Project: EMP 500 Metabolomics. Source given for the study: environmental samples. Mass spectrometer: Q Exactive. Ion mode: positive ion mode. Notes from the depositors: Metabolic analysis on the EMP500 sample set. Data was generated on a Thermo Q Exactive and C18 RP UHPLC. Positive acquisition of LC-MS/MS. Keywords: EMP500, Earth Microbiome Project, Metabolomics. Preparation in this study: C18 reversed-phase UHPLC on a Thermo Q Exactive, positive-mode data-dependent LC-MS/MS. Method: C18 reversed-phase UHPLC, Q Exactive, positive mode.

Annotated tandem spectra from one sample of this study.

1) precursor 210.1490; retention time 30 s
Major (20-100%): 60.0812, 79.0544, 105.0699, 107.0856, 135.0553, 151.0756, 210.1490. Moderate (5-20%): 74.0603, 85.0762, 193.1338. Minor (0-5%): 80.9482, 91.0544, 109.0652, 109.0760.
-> Fragments: 151.0756 C9H11O2+, 107.0856 C8H11+, 105.0699 C8H9+, 79.0544 C6H7+, 74.0603 C3H8NO+, 60.0812 C3H10N+. The ion is C12H20NO2+.

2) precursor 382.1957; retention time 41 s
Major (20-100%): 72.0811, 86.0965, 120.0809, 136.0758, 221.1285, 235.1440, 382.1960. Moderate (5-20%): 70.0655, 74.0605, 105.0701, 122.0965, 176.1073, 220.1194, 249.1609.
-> Likely formula C16H29N3O6 ([M+Na]+, ion C16H29N3NaO6+). Likely class: Polypeptides. This ion alone may not settle the call.

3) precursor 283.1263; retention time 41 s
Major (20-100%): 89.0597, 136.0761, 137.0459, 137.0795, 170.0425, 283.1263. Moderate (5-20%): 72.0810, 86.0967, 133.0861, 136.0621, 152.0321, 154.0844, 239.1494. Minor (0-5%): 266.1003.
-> Main product ions: 170.0425 C5H9NNaO4+, 89.0597 C4H9O2+. Likely formula C11H20N2O5 ([M+Na]+, ion C11H20N2NaO5+). Likely class: Carboxylic acids and derivatives.

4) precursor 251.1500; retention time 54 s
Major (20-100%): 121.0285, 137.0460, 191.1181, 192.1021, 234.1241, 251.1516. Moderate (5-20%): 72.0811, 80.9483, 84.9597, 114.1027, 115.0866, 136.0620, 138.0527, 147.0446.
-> Assigned ions: 234.1241 C12H16N3O2+, 192.1021 C11H14NO2+, 191.1181 C11H15N2O+, 137.0460 C5H5N4O+, 121.0285 C7H5O2+, 114.1027 C5H12N3+. Likely formula C12H18N4O2 ([M+H]+, ion C12H19N4O2+).
Candidates for C12H18N4O2 [M+H]+, with the chance of each: N-[4-(diaminomethylideneamino)butyl]-4-hydroxybenzamide, NC(N)=NCCCCNC(=O)c1ccc(O)cc1 21%; something else 79%

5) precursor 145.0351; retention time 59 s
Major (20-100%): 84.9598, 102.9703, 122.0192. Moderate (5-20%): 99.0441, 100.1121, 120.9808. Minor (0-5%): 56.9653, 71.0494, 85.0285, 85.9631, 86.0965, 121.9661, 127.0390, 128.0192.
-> Unassigned.

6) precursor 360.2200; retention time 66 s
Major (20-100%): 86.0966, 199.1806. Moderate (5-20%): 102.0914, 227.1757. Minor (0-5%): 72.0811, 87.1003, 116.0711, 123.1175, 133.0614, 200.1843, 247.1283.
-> Unassigned.

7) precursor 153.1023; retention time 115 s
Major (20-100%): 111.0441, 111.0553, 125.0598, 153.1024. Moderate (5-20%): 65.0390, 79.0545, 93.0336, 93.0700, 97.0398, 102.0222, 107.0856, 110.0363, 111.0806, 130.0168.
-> Fragment formulas: 111.0806 C7H11O+, 111.0553 C5H7N2O+, 97.0398 C4H5N2O+, 93.0700 C7H9+, 93.0336 C6H5O+, 65.0390 C5H5+. The ion is C8H13N2O+.

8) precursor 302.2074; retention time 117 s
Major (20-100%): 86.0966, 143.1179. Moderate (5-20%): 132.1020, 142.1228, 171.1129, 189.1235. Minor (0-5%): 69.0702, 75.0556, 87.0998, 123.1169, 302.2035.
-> Assigned ions: 189.1235 C8H17N2O3+, 143.1179 C7H15N2O+, 86.0966 C5H12N+. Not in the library, but it fragments like Leucylvaline (CC(C)CC(N)C(=O)NC(C(=O)O)C(C)C) offset by +71.0371 = +C3H5NO. 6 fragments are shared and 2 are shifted. That gives C14H27N3O4 ([M+H]+). The link is tentative.

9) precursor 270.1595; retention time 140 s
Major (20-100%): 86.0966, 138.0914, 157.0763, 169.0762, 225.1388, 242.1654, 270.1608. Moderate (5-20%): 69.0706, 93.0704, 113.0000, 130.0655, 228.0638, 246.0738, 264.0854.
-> The ion is C16H20N3O+.

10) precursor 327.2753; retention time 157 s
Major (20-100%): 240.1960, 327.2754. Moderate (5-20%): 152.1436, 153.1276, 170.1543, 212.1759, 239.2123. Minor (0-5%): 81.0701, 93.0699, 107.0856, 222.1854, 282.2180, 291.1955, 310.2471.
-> Fragments: 240.1960 C14H26NO2+, 152.1436 C10H18N+. Likely formula C17H34N4O2 ([M+H]+, ion C17H35N4O2+).

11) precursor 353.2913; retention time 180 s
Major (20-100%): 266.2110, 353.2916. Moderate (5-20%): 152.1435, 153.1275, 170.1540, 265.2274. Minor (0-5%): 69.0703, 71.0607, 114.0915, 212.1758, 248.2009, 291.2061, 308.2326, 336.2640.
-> Fragment formulas: 266.2110 C16H28NO2+, 170.1540 C10H20NO+, 152.1435 C10H18N+. The ion is C19H37N4O2+. Likely class: Carboxylic acids and derivatives.

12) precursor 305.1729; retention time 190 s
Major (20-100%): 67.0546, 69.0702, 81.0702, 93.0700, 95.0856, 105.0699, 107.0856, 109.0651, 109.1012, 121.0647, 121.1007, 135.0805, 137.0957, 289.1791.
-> The ion is C16H26NaO4+. This ion alone may not settle the call.

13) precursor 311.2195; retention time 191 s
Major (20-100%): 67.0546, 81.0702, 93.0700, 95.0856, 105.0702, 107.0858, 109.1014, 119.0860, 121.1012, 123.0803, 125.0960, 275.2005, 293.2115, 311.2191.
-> No annotation.

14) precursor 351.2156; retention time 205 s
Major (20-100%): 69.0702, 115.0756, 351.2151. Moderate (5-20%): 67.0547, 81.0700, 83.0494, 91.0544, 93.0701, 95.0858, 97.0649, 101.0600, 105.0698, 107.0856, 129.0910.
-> Peaks explained: 83.0494 C5H7O+, 81.0700 C6H9+, 69.0702 C5H9+. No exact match. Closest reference: FA 18:3;O2 ([M+H-H2O]+ 293.2111), shifted by +58.0055 (+C2H2O2). (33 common, 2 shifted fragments) Ion formula C20H31O5+. Treat the relationship as a lead only.

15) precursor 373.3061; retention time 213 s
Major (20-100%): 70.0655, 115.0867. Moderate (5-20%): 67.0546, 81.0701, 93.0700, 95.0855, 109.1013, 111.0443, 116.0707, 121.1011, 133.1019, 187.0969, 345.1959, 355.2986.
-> Fragments: 115.0867 C5H11N2O+, 95.0855 C7H11+, 81.0701 C6H9+, 70.0655 C4H8N+. Likely formula C20H40N2O4 ([M+H]+, ion C20H41N2O4+). Likely class: Carboxylic acids and derivatives.

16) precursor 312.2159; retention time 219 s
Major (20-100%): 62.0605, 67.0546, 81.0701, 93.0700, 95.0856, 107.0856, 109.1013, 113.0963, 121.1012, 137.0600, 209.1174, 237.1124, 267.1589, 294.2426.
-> Main product ions: 267.1589 C15H23O4+, 95.0856 C7H11+, 81.0701 C6H9+. The ion is C17H30NO4+.

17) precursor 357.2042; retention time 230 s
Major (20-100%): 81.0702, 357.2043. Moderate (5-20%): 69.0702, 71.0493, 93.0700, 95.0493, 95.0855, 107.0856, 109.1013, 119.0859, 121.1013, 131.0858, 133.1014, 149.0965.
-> Fragment formulas: 149.0965 C10H13O+, 121.1013 C9H13+, 109.1013 C8H13+, 95.0855 C7H11+, 81.0702 C6H9+, 69.0702 C5H9+. Likely formula C20H30O4 ([M+Na]+, ion C20H30NaO4+).

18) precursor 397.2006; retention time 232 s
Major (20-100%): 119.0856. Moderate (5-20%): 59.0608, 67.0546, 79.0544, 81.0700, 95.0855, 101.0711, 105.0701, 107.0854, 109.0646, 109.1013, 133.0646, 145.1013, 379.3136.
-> Peaks explained: 119.0856 C9H11+, 109.1013 C8H13+. The ion is C24H29O5+.

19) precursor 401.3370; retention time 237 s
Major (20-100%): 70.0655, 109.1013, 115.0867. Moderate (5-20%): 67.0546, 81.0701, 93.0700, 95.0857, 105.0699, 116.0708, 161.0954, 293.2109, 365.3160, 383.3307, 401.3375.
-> Fragment formulas: 115.0867 C5H11N2O+, 70.0655 C4H8N+. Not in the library, but it fragments like FA 17:1 amide of ornithine offset by +18.0106 = +H2O. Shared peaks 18, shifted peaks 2. Ion formula C22H45N2O4+. The formula is firmer than the structure.

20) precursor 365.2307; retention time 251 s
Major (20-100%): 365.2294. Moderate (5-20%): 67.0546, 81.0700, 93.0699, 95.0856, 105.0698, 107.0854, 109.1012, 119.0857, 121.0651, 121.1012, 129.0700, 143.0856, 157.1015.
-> Peaks explained: 95.0856 C7H11+, 93.0699 C7H9+, 81.0700 C6H9+. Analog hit: 7-hydroxy-1,4a-dimethyl-9-oxo-7-propan-2-yl-2,3,4,4b,5,6,10,10a-octahydrophenanthrene-1-carboxylic acid | CC(C)C1(O)C=C2C(=O)CC3C(C)(C(=O)O)CCCC3(C)C2CC1 | [M+H]+ | delta +30.0106 | +CH2O. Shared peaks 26, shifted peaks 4. That gives C21H32O5 ([M+H]+). The formula is firmer than the structure.

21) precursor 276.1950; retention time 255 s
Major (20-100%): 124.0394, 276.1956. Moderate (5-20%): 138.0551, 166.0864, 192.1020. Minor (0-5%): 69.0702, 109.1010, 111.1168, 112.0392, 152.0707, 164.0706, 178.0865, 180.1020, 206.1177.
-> Main product ions: 192.1020 C11H14NO2+, 166.0864 C9H12NO2+, 138.0551 C7H8NO2+, 124.0394 C6H6NO2+. Likely formula C17H25NO2 ([M+H]+, ion C17H26NO2+).
Candidates for C17H25NO2 [M+H]+, with the chance of each: CCC1Oc2cc[nH]c(=O)c2C2C(C)CC(C)CC12C 20%; CC1CC(C)C2c3c(ccn(O)c3=O)CC(C)C2(C)C1 9%; something else 71%

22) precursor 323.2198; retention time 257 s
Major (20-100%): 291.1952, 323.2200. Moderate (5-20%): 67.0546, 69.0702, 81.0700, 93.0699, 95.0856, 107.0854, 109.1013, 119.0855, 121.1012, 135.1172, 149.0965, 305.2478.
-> Fragment formulas: 95.0856 C7H11+, 81.0700 C6H9+. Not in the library, but it fragments like FA 18:3;O offset by +27.9949 = +CO. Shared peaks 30, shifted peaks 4. Likely C19H30O4, observed as [M+H]+. The scaffold is a hypothesis.

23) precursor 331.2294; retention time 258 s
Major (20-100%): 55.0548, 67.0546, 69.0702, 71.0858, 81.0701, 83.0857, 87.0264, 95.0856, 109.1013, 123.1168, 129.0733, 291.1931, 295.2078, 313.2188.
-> Main product ions: 95.0856 C7H11+, 87.0264 C4H7S+, 81.0701 C6H9+. Best formula C18H34O3S as [M+H]+; not identified further.

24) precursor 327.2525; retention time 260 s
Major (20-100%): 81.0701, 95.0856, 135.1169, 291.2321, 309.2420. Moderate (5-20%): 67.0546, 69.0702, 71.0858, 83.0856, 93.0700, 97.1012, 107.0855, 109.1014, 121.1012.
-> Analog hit: FA 18:2;O3 | [M+H-H2O]+ | delta +16.0313 | +CH4. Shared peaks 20, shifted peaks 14. Ion formula C19H35O4+. Treat the relationship as a lead only.

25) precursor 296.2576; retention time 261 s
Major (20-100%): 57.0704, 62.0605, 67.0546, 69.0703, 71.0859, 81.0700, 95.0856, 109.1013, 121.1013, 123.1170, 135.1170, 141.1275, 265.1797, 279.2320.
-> Main product ions: 81.0700 C6H9+, 62.0605 C2H8NO+. Lipid: NAE 16:2 (C18H33NO2, [M+H]+). The chain is known only by its carbons and double bonds.

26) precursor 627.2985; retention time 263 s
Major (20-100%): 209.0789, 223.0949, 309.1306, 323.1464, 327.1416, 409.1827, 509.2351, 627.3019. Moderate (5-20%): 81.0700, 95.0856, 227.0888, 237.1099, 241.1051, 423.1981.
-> Assigned ions: 409.1827 C19H30NaO8+, 327.1416 C14H24NaO7+, 323.1464 C15H24NaO6+, 309.1306 C14H22NaO6+, 223.0949 C10H16NaO4+, 209.0789 C9H14NaO4+. Likely formula C29H48O13 ([M+Na]+, ion C29H48NaO13+).

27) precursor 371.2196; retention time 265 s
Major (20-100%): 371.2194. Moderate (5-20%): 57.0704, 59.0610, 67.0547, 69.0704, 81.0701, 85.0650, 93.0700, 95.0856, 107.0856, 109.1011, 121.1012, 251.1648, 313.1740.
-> Assigned ions: 109.1011 C8H13+, 95.0856 C7H11+, 57.0704 C4H9+. Tentative composition C21H32NaO4+.

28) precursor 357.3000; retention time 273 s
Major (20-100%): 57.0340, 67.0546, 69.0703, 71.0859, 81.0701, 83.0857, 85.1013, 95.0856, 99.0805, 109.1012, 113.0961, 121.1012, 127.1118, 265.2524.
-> Fragments: 95.0856 C7H11+, 81.0701 C6H9+. The ion is C21H41O4+. Likely class: Glycerolipids.

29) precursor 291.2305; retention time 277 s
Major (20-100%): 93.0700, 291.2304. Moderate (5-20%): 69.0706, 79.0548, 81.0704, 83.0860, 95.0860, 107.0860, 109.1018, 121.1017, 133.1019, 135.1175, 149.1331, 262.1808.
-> Fragments: 95.0860 C7H11+, 93.0700 C7H9+, 81.0704 C6H9+. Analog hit: FA 18:4 ethyl ester | [M+H]+ | delta -14.0157 | -CH2. 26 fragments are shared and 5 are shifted. Ion C19H31O2+, neutral C19H30O2. Suggests one CH2 fewer (demethylated form or lower homolog). The link is tentative.

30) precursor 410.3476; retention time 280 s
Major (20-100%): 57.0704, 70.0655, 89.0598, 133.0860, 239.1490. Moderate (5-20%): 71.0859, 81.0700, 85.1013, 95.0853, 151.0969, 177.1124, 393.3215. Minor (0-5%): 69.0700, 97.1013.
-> Fragments: 239.1490 C10H23O6+, 85.1013 C6H13+, 71.0859 C5H11+, 57.0704 C4H9+. The ion is C21H48NO6+. Likely class: Organooxygen compounds.

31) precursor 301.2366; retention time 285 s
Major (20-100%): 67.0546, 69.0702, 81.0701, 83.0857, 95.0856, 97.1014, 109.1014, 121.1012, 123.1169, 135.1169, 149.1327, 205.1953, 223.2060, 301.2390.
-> Peaks explained: 135.1169 C10H15+, 95.0856 C7H11+. Level 3: related to MG 16:1, with -C2H4 (-28.0313 Da). 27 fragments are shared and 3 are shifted. Formula C17H32O4, [M+H]+. The scaffold is a hypothesis.

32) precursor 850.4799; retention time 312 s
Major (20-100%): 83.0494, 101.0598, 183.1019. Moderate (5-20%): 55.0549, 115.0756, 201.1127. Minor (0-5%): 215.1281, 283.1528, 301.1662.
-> Unknown.

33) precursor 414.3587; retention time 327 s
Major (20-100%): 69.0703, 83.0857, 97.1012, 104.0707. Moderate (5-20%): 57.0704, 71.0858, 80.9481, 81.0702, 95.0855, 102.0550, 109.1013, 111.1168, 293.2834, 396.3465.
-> Fragments: 104.0707 C4H10NO2+, 97.1012 C7H13+, 95.0855 C7H11+, 83.0857 C6H11+, 69.0703 C5H9+, 57.0704 C4H9+. The ion is C24H48NO4+. Likely class: Carboxylic acids and derivatives.

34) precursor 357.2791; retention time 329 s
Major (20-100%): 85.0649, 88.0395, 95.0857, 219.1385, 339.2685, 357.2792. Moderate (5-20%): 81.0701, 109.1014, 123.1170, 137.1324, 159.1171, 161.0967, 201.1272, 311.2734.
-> Assigned ions: 339.2685 C24H35O+, 219.1385 C14H19O2+, 95.0857 C7H11+, 85.0649 C5H9O+. The ion is C24H37O2+.

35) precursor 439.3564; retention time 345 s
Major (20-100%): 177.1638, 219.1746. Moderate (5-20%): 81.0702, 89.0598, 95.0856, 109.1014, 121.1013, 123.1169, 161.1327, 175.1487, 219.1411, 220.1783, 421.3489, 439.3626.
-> Assigned ions: 219.1746 C15H23O+, 177.1638 C13H21+, 175.1487 C13H19+. Likely formula C30H46O2 ([M+H]+, ion C30H47O2+). Likely class: Prenol lipids.
